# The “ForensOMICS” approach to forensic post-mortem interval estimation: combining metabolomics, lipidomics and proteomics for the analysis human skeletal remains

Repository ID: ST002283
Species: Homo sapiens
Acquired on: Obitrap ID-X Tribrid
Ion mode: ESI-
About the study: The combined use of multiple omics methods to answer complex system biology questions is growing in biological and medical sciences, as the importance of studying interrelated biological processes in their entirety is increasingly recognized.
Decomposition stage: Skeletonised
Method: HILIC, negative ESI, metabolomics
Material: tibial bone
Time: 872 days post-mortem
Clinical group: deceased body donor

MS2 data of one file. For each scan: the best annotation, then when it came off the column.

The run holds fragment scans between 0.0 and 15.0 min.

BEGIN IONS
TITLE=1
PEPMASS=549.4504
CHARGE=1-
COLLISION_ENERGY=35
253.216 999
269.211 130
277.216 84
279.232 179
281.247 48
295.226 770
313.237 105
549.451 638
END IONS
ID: Ion formula C34H61O5-; adduct and structure open. Likely class: Fatty Acyls. Eluted at 222 s.
Assigned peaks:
  253.216 C16H29O2-
  269.211 C16H29O3-
  277.216 C18H29O2-
  279.232 C18H31O2-
  281.247 C18H33O2-
  295.226 C18H31O3-
  313.237 C18H33O4-
  549.451 C34H61O5- precursor

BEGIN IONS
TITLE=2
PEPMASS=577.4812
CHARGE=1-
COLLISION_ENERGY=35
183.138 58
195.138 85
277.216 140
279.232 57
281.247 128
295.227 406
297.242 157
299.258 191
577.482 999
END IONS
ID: Ion formula C36H65O5-; adduct and structure open. Likely class: Fatty Acyls. Eluted at 215 s.
Assigned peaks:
  183.138 C11H19O2-
  195.138 C12H19O2-
  277.216 C18H29O2-
  279.232 C18H31O2-
  281.247 C18H33O2-
  295.227 C18H31O3-
  297.242 C18H33O3-
  299.258 C18H35O3-
  577.482 C36H65O5- precursor

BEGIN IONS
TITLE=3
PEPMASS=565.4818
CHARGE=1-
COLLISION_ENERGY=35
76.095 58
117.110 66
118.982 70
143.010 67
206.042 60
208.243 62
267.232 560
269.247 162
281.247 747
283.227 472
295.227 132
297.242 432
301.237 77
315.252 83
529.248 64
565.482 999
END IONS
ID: Ion formula C35H65O5-; adduct and structure open. Eluted at 273 s.
Assigned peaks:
  267.232 C17H31O2-
  269.247 C17H33O2-
  281.247 C18H33O2-
  283.227 C17H31O3-
  295.227 C18H31O3-
  297.242 C18H33O3-
  301.237 C17H33O4-
  315.252 C18H35O4-
  565.482 C35H65O5- precursor

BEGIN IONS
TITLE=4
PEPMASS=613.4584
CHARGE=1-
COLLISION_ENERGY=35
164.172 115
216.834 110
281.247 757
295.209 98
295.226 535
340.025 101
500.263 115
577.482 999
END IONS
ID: Likely formula C36H66O5 ([M+Cl]-, ion C36H66ClO5-). Likely class: Fatty Acyls. Another ion of the same compound would help confirm this. Eluted at 277 s.
Assigned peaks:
  281.247 C18H33O2-
  295.226 C18H31O3-
  577.482 C36H65O5- loss of HCl

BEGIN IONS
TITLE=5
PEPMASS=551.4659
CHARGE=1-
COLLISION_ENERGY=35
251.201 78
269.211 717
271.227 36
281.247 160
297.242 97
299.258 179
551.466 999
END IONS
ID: Ion formula C34H63O5-; adduct and structure open. Likely class: Fatty Acyls. Eluted at 204 s.
Assigned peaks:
  251.201 C16H27O2-
  269.211 C16H29O3-
  271.227 C16H31O3-
  281.247 C18H33O2-
  297.242 C18H33O3-
  299.258 C18H35O3-
  551.466 C34H63O5- precursor

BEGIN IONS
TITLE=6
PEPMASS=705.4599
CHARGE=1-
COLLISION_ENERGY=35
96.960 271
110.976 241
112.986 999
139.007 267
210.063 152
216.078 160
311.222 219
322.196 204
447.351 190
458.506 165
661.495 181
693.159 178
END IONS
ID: Ion formula C38H64F3O8-; adduct and structure open. Likely class: Fatty Acyls. Another ion of the same compound would help confirm this. Eluted at 208 s.
Assigned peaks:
  112.986 C2F3O2-
  447.351 C25H48FO5-

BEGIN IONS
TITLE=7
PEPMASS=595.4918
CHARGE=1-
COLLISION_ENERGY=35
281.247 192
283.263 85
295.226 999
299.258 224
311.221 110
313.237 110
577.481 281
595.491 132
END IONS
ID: Ion formula C36H67O6-; adduct and structure open. Eluted at 240 s.
Assigned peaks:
  281.247 C18H33O2-
  283.263 C18H35O2-
  295.226 C18H31O3-
  299.258 C18H35O3-
  311.221 C18H31O4-
  313.237 C18H33O4-
  577.481 C36H65O5- loss of H2O
  595.491 C36H67O6- precursor

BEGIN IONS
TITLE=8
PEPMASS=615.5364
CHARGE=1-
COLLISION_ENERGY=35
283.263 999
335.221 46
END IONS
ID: Likely formula C40H72O4 ([M-H]-, ion C40H71O4-). Eluted at 203 s.
Chance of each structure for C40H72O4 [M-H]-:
  9-octadecanoyloxydocosa-10,13,16-trienoic acid, CCCCCC=CCC=CCC=CC(CCCCCCCC(=O)O)OC(=O)CCCCCCCCCCCCCCCCC, p=0.28
  something else, p=0.72
Assigned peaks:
  283.263 C18H35O2-
  335.221 C20H31O4-

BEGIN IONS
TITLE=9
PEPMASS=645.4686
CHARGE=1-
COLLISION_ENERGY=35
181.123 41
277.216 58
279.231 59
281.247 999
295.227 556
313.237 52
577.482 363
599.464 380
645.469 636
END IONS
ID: Ion formula C37H66NaO7-; adduct and structure open. Likely class: Fatty Acyls. Another ion of the same compound would help confirm this. Eluted at 275 s.
Assigned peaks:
  181.123 C11H17O2-
  599.464 C36H64NaO5- loss of CH2O2
  645.469 C37H66NaO7- precursor

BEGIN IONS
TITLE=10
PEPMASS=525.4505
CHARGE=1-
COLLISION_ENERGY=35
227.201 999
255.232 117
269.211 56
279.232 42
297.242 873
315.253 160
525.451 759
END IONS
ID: Ion formula C32H61O5-; adduct and structure open. Likely class: Fatty Acyls. Eluted at 249 s.
Assigned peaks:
  227.201 C14H27O2-
  255.232 C16H31O2-
  269.211 C16H29O3-
  279.232 C18H31O2-
  297.242 C18H33O3-
  315.253 C18H35O4-
  525.451 C32H61O5- precursor

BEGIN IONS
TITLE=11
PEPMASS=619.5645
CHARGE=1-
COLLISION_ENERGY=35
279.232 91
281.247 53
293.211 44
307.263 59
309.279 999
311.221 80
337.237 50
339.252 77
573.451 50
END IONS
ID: Ion formula C40H75O4-; adduct and structure open. Likely class: Fatty Acyls. Eluted at 206 s.
Assigned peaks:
  279.232 C18H31O2-
  281.247 C18H33O2-
  293.211 C18H29O3-
  307.263 C20H35O2-
  309.279 C20H37O2-
  311.221 C18H31O4-
  337.237 C20H33O4-
  339.252 C20H35O4-

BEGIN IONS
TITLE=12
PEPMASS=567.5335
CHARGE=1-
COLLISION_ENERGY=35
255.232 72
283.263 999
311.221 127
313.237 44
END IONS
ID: Ion formula C36H71O4-; adduct and structure open. Eluted at 202 s.
Assigned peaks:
  255.232 C16H31O2-
  283.263 C18H35O2-
  313.237 C18H33O4-

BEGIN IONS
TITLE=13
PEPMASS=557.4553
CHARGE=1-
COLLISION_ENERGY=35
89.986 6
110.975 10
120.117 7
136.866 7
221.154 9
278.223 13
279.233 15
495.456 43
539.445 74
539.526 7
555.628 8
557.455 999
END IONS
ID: Likely formula C36H62O4 ([M-H]-, ion C36H61O4-). Eluted at 200 s.
Assigned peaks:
  221.154 C14H21O2-
  279.233 C18H31O2-
  495.456 C35H59O- loss of CH2O3
  539.445 C36H59O3- loss of H2O
  557.455 C36H61O4- precursor

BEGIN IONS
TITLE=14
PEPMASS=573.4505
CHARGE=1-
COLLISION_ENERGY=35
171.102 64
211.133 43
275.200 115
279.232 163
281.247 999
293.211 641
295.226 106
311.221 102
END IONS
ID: Likely formula C34H64O5 ([M+Na-2H]-, ion C34H62NaO5-). Likely class: Fatty Acyls. Another ion of the same compound would help confirm this. Eluted at 253 s.
Assigned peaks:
  171.102 C9H15O3-
  211.133 C12H19O3-

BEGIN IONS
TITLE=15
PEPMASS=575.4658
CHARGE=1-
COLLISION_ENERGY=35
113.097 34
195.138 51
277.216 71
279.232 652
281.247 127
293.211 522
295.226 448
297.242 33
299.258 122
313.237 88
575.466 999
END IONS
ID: Ion formula C36H63O5-; adduct and structure open. Likely class: Fatty Acyls. Eluted at 219 s.
Assigned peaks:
  113.097 C7H13O-
  195.138 C12H19O2-
  277.216 C18H29O2-
  279.232 C18H31O2-
  281.247 C18H33O2-
  293.211 C18H29O3-
  295.226 C18H31O3-
  297.242 C18H33O3-
  299.258 C18H35O3-
  313.237 C18H33O4-
  575.466 C36H63O5- precursor

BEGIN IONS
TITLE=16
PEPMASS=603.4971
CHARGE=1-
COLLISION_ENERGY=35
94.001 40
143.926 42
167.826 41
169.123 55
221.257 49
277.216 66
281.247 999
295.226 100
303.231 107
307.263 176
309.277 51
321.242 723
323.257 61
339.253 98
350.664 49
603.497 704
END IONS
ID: Ion formula C38H67O5-; adduct and structure open. Eluted at 296 s.
Assigned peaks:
  169.123 C10H17O2-
  277.216 C18H29O2-
  281.247 C18H33O2-
  295.226 C18H31O3-
  303.231 C20H31O2-
  307.263 C20H35O2-
  309.277 C20H37O2-
  321.242 C20H33O3-
  323.257 C20H35O3-
  339.253 C20H35O4-
  603.497 C38H67O5- precursor

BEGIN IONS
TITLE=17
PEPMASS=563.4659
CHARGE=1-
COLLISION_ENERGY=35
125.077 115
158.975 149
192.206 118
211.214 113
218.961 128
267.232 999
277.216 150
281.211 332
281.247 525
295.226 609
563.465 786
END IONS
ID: Ion formula C35H63O5-; adduct and structure open. Eluted at 249 s.
Assigned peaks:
  267.232 C17H31O2-
  277.216 C18H29O2-
  281.211 C17H29O3-
  281.247 C18H33O2-
  295.226 C18H31O3-
  563.465 C35H63O5- precursor

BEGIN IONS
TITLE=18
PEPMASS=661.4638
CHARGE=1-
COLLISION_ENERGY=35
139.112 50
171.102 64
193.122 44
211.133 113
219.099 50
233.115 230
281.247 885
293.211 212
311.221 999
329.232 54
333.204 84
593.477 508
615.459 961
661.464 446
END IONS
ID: Ion formula C37H66NaO8-; adduct and structure open. Likely class: Fatty Acyls. Another ion of the same compound would help confirm this. Eluted at 201 s.
Assigned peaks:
  139.112 C9H15O-
  171.102 C9H15O3-
  193.122 C12H17O2-
  211.133 C12H19O3-
  219.099 C11H16NaO3-
  233.115 C12H18NaO3-
  615.459 C36H64NaO6- loss of CH2O2
  661.464 C37H66NaO8- precursor

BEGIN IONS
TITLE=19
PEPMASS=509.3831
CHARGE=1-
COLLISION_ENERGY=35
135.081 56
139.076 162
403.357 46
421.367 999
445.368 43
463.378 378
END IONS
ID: Ion formula C30H53O6-; adduct and structure open. Eluted at 206 s.
Assigned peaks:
  135.081 C9H11O-
  139.076 C8H11O2-
  403.357 C27H47O2- loss of C3H6O4
  421.367 C27H49O3- loss of C3H4O3
  445.368 C29H49O3- loss of CH2O2 + H2O
  463.378 C29H51O4- loss of CH2O2

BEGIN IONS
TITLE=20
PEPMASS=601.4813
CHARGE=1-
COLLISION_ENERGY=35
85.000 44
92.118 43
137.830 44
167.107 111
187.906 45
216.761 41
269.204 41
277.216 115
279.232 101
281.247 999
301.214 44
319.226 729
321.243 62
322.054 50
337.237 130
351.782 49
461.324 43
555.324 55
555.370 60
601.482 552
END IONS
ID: Ion formula C38H65O5-; adduct and structure open. Eluted at 284 s.
Assigned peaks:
  167.107 C10H15O2-
  277.216 C18H29O2-
  279.232 C18H31O2-
  281.247 C18H33O2-
  301.214 C20H29O2-
  319.226 C20H31O3-
  321.243 C20H33O3-
  337.237 C20H33O4-
  461.324 C28H45O5- loss of C10H20
  601.482 C38H65O5- precursor

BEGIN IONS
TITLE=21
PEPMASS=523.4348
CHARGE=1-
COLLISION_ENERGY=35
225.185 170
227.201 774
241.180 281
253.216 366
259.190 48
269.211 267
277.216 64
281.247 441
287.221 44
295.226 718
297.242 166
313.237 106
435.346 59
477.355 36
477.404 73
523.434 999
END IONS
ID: Likely formula C32H60O5 ([M-H]-, ion C32H59O5-). Eluted at 216 s.
Chance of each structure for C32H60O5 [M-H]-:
  CCCCCC=CCC(O)C(CCCCCCCC(=O)O)OC(=O)CCCCCCCCCCCCC (in silico), p=0.07
  something else, p=0.93
Assigned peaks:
  225.185 C14H25O2-
  227.201 C14H27O2-
  241.180 C14H25O3-
  253.216 C16H29O2-
  259.190 C14H27O4-
  269.211 C16H29O3-
  277.216 C18H29O2-
  281.247 C18H33O2-
  287.221 C16H31O4-
  295.226 C18H31O3-
  297.242 C18H33O3-
  313.237 C18H33O4-
  435.346 C27H47O4- loss of C5H12O
  523.434 C32H59O5- precursor
